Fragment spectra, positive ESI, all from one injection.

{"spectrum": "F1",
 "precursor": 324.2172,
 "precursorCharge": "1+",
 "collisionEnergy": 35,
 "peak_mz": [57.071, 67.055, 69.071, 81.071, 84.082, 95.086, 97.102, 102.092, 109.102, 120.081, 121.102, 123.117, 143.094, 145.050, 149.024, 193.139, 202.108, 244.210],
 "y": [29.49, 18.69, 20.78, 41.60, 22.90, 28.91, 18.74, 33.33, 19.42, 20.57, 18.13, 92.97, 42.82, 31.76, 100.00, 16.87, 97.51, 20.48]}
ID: Composition C18H30NO4+; not identified further. Eluted at 172 s.
Peak assignments: 57.071: C4H9+; 67.055: C5H7+; 69.071: C5H9+; 81.071: C6H9+; 84.082: C5H10N+; 95.086: C7H11+; 97.102: C7H13+; 102.092: C5H12NO+; 109.102: C8H13+; 120.081: C8H10N+; 121.102: C9H13+; 123.117: C9H15+; 145.050: C6H9O4+; 149.024: C8H5O3+; 202.108: C9H16NO4+

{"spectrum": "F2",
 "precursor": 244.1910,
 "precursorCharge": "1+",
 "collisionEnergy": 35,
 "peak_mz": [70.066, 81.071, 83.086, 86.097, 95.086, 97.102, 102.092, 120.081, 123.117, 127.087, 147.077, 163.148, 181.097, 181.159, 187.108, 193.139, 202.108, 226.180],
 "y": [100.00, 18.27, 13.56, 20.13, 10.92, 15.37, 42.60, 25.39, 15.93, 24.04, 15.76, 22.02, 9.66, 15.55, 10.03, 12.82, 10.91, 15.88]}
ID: Ion formula probably C13H26NO3+. Eluted at 172 s.
Peak assignments: 70.066: C4H8N+; 81.071: C6H9+; 83.086: C6H11+; 86.097: C5H12N+; 95.086: C7H11+; 97.102: C7H13+; 102.092: C5H12NO+; 120.081: C8H10N+; 123.117: C9H15+; 163.148: C12H19+; 181.159: C12H21O+; 226.180: C13H24NO2+

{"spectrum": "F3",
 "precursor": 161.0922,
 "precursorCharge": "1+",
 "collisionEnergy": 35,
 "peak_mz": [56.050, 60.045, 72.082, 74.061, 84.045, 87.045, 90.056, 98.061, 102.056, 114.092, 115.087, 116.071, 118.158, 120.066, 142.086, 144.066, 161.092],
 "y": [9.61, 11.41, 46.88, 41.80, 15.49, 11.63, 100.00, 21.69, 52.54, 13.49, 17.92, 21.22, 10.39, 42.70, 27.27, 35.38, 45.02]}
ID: Composition C6H13N2O3+; not identified further. Class: Carboxylic acids and derivatives. Eluted at 172 s.
Peak assignments: 56.050: C3H6N+; 60.045: C2H6NO+; 72.082: C4H10N+; 74.061: C3H8NO+; 84.045: C4H6NO+; 87.045: C4H7O2+; 90.056: C3H8NO2+; 98.061: C5H8NO+; 102.056: C4H8NO2+; 115.087: C5H11N2O+; 116.071: C5H10NO2+; 120.066: C4H10NO3+; 144.066: C6H10NO3+; 161.092: C6H13N2O3+ precursor

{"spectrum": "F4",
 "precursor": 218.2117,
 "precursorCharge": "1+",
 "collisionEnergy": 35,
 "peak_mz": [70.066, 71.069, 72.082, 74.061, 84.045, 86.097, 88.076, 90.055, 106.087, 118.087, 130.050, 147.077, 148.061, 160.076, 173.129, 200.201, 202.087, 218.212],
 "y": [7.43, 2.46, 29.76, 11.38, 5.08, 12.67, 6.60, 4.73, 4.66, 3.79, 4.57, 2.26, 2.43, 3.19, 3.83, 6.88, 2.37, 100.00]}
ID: Composition C12H28NO2+; not identified further. Eluted at 173 s.
Peak assignments: 70.066: C4H8N+; 72.082: C4H10N+; 74.061: C3H8NO+; 86.097: C5H12N+; 88.076: C4H10NO+; 90.055: C3H8NO2+; 106.087: C4H12NO2+; 118.087: C5H12NO2+; 200.201: C12H26NO+; 218.212: C12H28NO2+ precursor

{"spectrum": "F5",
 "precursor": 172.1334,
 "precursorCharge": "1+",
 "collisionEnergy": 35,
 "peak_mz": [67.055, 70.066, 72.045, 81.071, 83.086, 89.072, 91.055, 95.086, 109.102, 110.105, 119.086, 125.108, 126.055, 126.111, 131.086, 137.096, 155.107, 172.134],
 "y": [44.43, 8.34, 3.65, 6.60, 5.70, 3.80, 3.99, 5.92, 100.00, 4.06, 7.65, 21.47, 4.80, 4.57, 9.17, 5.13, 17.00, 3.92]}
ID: Level 3: related to FA 9:2, with +H3N (+17.0265 Da). That gives C9H18NO2+. Treat the relationship as a lead only. Eluted at 173 s.
Peak assignments: 67.055: C5H7+; 81.071: C6H9+; 83.086: C6H11+; 91.055: C7H7+; 95.086: C7H11+; 109.102: C8H13+; 119.086: C9H11+; 137.096: C9H13O+; 155.107: C9H15O2+; 172.134: C9H18NO2+ precursor

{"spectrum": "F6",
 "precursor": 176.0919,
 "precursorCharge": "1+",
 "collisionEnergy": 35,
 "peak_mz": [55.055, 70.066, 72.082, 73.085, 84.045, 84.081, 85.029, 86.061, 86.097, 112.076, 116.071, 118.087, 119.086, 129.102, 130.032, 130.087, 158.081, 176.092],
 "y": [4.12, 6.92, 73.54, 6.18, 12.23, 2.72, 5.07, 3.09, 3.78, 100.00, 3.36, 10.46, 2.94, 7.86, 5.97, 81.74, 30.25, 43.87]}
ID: Composition C7H14NO4+; not identified further. Class: Carboxylic acids and derivatives. Eluted at 174 s.
Peak assignments: 55.055: C4H7+; 70.066: C4H8N+; 72.082: C4H10N+; 84.045: C4H6NO+; 85.029: C4H5O2+; 112.076: C6H10NO+; 118.087: C5H12NO2+; 130.087: C6H12NO2+; 158.081: C7H12NO3+; 176.092: C7H14NO4+ precursor

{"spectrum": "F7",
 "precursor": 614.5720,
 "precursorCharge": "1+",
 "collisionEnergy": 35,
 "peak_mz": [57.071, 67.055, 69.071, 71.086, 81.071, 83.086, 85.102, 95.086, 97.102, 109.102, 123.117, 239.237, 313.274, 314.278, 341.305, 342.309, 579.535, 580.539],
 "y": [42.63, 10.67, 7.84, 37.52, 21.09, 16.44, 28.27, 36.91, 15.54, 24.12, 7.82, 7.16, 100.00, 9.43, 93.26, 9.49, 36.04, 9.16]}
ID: Head-group and chain ions give diacylglycerol: DG 16:0_18:0, C37H72O5, [M+NH4]+. Eluted at 174 s.
Peak assignments: 57.071: C4H9+; 67.055: C5H7+; 69.071: C5H9+; 71.086: C5H11+; 81.071: C6H9+; 83.086: C6H11+; 85.102: C6H13+; 95.086: C7H11+; 97.102: C7H13+; 109.102: C8H13+; 123.117: C9H15+

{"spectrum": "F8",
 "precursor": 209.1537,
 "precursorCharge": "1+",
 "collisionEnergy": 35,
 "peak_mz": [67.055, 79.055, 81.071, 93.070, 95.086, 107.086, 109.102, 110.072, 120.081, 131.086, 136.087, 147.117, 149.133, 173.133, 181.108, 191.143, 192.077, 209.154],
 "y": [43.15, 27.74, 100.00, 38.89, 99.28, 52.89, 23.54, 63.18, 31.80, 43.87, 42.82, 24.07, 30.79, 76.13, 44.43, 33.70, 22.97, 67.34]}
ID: The ion is best explained as C13H21O2+. Eluted at 175 s.
Peak assignments: 67.055: C5H7+; 79.055: C6H7+; 81.071: C6H9+; 93.070: C7H9+; 95.086: C7H11+; 107.086: C8H11+; 109.102: C8H13+; 131.086: C10H11+; 147.117: C11H15+; 149.133: C11H17+; 173.133: C13H17+; 191.143: C13H19O+; 209.154: C13H21O2+ precursor

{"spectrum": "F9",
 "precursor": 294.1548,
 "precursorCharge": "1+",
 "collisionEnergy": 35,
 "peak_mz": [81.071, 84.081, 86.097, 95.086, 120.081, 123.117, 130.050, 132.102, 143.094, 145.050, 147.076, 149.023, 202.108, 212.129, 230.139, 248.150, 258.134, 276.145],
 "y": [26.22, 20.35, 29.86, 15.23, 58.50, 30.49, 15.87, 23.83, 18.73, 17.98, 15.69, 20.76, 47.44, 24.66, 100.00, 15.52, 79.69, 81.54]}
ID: Ion C12H24NO7+, likely [M+H]+ of C12H23NO7; structure open. Eluted at 175 s.
Structure candidates for C12H23NO7 [M+H]+, most likely first: CC(C)CC(NC(C=O)C(O)C(O)C(O)CO)C(=O)O (0.14); CCC(C)C(NC(C=O)C(O)C(O)C(O)CO)C(=O)O (in silico) (0.05); other (0.81)
Peak assignments: 81.071: C6H9+; 84.081: C5H10N+; 86.097: C5H12N+; 95.086: C7H11+; 120.081: C8H10N+; 123.117: C9H15+; 130.050: C5H8NO3+; 132.102: C6H14NO2+; 145.050: C6H9O4+; 149.023: C8H5O3+; 202.108: C9H16NO4+; 212.129: C11H18NO3+; 230.139: C11H20NO4+; 248.150: C11H22NO5+; 258.134: C12H20NO5+; 276.145: C12H22NO6+

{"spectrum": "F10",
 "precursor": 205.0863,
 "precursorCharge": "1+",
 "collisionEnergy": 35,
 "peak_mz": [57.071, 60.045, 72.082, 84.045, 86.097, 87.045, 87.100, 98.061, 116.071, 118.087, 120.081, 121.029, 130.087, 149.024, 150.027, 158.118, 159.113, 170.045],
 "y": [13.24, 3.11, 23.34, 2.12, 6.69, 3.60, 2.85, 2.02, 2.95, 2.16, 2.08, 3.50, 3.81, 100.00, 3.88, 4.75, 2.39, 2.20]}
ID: Composition C12H13O3+; not identified further. Eluted at 175 s.
Structure candidates for C12H14O4 [M+H-H2O]+, most likely first: Diethyl phthalate, CCOC(=O)c1ccccc1C(=O)OCC (0.16); Monobutyl phthalate, CCCCOC(=O)c1ccccc1C(=O)O (0.07); other (0.77)
Peak assignments: 57.071: C4H9+; 149.024: C8H5O3+

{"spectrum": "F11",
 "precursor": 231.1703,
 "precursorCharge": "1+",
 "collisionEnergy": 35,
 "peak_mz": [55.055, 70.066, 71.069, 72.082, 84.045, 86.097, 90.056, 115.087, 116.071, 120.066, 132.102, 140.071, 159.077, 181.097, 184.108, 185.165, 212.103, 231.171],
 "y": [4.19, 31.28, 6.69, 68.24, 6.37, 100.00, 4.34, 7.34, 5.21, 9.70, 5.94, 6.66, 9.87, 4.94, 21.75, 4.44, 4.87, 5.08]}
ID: Ion C11H23N2O3+, likely [M+H]+ of C11H22N2O3; structure open. Class: Carboxylic acids and derivatives. Eluted at 176 s.
Peak assignments: 55.055: C4H7+; 70.066: C4H8N+; 72.082: C4H10N+; 84.045: C4H6NO+; 86.097: C5H12N+; 90.056: C3H8NO2+; 115.087: C5H11N2O+; 116.071: C5H10NO2+; 120.066: C4H10NO3+; 132.102: C6H14NO2+; 159.077: C6H11N2O3+; 185.165: C10H21N2O+; 231.171: C11H23N2O3+ precursor

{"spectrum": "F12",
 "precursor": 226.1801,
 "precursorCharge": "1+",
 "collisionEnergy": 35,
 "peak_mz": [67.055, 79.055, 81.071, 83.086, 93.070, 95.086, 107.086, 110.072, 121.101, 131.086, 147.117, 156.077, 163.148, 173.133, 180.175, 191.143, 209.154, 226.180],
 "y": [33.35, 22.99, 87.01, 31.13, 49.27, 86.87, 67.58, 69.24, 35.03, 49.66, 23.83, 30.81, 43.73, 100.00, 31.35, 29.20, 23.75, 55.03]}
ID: Composition C13H24NO2+; not identified further. Eluted at 178 s.
Peak assignments: 67.055: C5H7+; 79.055: C6H7+; 81.071: C6H9+; 83.086: C6H11+; 93.070: C7H9+; 95.086: C7H11+; 107.086: C8H11+; 121.101: C9H13+; 131.086: C10H11+; 147.117: C11H15+; 163.148: C12H19+; 173.133: C13H17+; 180.175: C12H22N+; 191.143: C13H19O+; 209.154: C13H21O2+; 226.180: C13H24NO2+ precursor

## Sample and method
Organism or sample type: Bacteroides thetaiotaomicron
Mass spectrometer: Thermo Q-Exactive HF
Study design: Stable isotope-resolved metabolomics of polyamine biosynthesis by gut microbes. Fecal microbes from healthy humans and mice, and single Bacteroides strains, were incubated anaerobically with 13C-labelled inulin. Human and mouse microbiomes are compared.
Time: 24 h
Strain: ATCC 29148
Material: microbial cells
Treatment: 13C-labelled inulin tracer
Method: HILIC-HRMS
Data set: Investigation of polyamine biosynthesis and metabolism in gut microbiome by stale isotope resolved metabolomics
